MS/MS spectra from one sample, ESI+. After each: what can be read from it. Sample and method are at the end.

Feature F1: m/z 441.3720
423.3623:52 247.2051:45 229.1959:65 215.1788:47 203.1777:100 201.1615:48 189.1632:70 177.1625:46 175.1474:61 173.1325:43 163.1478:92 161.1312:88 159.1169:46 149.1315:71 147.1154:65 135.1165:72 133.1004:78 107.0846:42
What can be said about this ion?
Neutral formula C30H48O2 ([M+H]+); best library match Soyaspongenol C, SMILES CC1(C)C=CC2(C)CCC3(C)C(=CCC4C5(C)CCC(O)C(C)(CO)C5CCC43C)C2C1. Retention time: 562 s.
Annotated peaks: 107.0846 = C8H11+; 133.1004 = C10H13+; 135.1165 = C10H15+; 147.1154 = C11H15+; 149.1315 = C11H17+; 159.1169 = C12H15+; 161.1312 = C12H17+; 163.1478 = C12H19+; 173.1325 = C13H17+; 175.1474 = C13H19+; 177.1625 = C13H21+; 189.1632 = C14H21+; 201.1615 = C15H21+; 203.1777 = C15H23+; 215.1788 = C16H23+; 247.2051 = C17H27O+; 423.3623 = C30H47O+

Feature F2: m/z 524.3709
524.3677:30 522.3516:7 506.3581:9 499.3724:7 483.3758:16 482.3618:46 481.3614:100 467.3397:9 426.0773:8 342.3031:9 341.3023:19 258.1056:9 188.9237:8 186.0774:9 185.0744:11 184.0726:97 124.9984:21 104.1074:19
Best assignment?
LPC 18:0, C26H54NO7P, [M+H]+; lysophosphatidylcholine by its class-specific fragments. Retention time: 564 s.
Annotated peaks: 104.1074 = C5H14NO+; 124.9984 = C2H6O4P+; 184.0726 = C5H15NO4P+; 341.3023 = C21H41O3+; 481.3614 = C25H54O6P+; 506.3581 = C26H53NO6P+; 524.3677 = C26H55NO7P+ precursor

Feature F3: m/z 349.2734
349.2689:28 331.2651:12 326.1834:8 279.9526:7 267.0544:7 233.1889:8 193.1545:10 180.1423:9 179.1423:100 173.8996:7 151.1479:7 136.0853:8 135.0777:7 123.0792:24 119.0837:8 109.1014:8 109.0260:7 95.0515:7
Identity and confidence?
Ion formula C22H37O3+; adduct and structure open. Retention time: 588 s.
Annotated peaks: 109.1014 = C8H13+; 119.0837 = C9H11+; 123.0792 = C8H11O+; 151.1479 = C11H19+; 179.1423 = C12H19O+; 233.1889 = C16H25O+; 349.2689 = C22H37O3+ precursor
Chance of each structure for C22H36O3 [M+H]+: 12,15-Epoxy-13,14-dimethyleicosa-10,12,14-trienoic acid, CCCCCc1oc(C=CCCCCCCCCC(=O)O)c(C)c1C: 0.07; CCCC=Cc1oc(CCCCCCCCCCC(=O)O)c(C)c1C: 0.07; none of these: 0.86

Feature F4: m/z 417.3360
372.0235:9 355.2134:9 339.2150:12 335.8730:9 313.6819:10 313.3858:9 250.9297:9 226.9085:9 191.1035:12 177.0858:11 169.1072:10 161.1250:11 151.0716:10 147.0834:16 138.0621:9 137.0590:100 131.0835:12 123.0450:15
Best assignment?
Ion formula C27H45O3+; adduct and structure open. Retention time: 601 s.
Annotated peaks: 137.0590 = C8H9O2+

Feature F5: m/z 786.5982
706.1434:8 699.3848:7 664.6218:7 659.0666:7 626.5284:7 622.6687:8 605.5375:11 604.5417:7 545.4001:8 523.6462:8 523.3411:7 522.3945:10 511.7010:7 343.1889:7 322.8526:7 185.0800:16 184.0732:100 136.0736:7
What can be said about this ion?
Fragments are those of a phosphatidylcholine. Mass fits PC 36:2, C44H84NO8P, as [M+H]+. Retention time: 647 s.
Annotated peaks: 184.0732 = C5H15NO4P+; 185.0800 = C9H13O4+; 664.6218 = C42H82NO4+

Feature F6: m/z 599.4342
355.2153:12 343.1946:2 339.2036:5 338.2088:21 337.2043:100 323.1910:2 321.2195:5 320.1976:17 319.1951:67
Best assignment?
No annotation. Retention time: 654 s.

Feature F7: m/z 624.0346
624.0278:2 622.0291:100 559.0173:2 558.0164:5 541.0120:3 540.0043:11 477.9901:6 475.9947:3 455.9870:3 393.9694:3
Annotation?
No annotation. Retention time: 678 s.

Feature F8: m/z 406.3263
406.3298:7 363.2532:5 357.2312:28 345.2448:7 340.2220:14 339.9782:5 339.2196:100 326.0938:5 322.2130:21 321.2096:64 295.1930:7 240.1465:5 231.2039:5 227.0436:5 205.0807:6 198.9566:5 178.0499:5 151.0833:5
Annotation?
Unknown. Retention time: 693 s.

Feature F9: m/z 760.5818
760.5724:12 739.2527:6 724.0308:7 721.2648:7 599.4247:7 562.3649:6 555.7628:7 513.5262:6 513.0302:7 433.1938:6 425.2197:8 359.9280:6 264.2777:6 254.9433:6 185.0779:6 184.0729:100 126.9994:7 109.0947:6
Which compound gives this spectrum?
PC 34:1, C42H82NO8P, [M+H]+; phosphatidylcholine by its class-specific fragments. Retention time: 702 s.
Annotated peaks: 184.0729 = C5H15NO4P+; 760.5724 = C42H83NO8P+ precursor

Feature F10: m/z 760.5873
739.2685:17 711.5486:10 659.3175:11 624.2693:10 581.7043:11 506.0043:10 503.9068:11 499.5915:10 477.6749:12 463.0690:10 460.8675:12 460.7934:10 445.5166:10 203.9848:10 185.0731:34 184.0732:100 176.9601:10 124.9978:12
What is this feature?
Lipid: PC 34:1 (C42H82NO8P, [M+H]+). Sum composition; the individual chains are not resolved. Retention time: 704 s.
Annotated peaks: 184.0732 = C5H15NO4P+

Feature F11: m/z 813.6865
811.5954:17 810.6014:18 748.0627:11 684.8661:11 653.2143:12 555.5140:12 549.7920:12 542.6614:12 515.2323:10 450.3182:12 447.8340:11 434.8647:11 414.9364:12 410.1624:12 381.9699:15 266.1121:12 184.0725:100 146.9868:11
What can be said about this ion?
Lipid: SM 42:2;O2 (C47H93N2O6P, [M+H]+). Retention time: 727 s.
Annotated peaks: 184.0725 = C5H15NO4P+; 266.1121 = C10H21NO5P+

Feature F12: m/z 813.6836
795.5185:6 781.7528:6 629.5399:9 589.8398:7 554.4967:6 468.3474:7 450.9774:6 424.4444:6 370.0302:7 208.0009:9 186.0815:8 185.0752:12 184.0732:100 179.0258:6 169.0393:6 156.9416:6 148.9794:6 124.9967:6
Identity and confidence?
Fragments are those of a sphingomyelin. Mass fits SM 42:2;O2, C47H93N2O6P, as [M+H]+. Sum composition; the individual chains are not resolved. Retention time: 736 s.
Annotated peaks: 124.9967 = C4HN2O3+; 184.0732 = C5H15NO4P+

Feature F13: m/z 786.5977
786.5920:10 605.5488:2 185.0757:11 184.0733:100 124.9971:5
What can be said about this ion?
Fragments are those of a phosphatidylcholine. Mass fits PC 36:2, C44H84NO8P, as [M+H]+. Retention time: 765 s.

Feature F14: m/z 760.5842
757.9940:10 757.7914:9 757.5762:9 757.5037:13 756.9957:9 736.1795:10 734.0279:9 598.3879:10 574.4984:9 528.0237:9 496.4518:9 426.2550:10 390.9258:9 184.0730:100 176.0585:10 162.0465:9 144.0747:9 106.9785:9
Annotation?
phosphatidylcholine; PC 34:1; C42H82NO8P; [M+H]+. Retention time: 800 s.
Annotated peaks: 184.0730 = C5H15NO4P+

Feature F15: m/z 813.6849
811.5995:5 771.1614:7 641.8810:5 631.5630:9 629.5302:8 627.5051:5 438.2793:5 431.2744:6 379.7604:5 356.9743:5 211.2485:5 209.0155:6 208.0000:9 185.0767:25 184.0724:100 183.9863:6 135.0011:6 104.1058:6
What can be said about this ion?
Fragments are those of a sphingomyelin. Mass fits SM 42:2;O2, C47H93N2O6P, as [M+H]+. Retention time: 801 s.
Annotated peaks: 104.1058 = C5H14NO+; 184.0724 = C5H15NO4P+; 208.0000 = C5H7NO6P+; 627.5051 = C37H72O5P+; 629.5302 = C36H74N2O4P+

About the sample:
Organism or sample type: Mus musculus
Instrument: maXis
Preparation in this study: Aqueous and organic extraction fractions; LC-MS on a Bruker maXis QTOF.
Extract: aqueous
Material: stool
Project: Mouse dataset
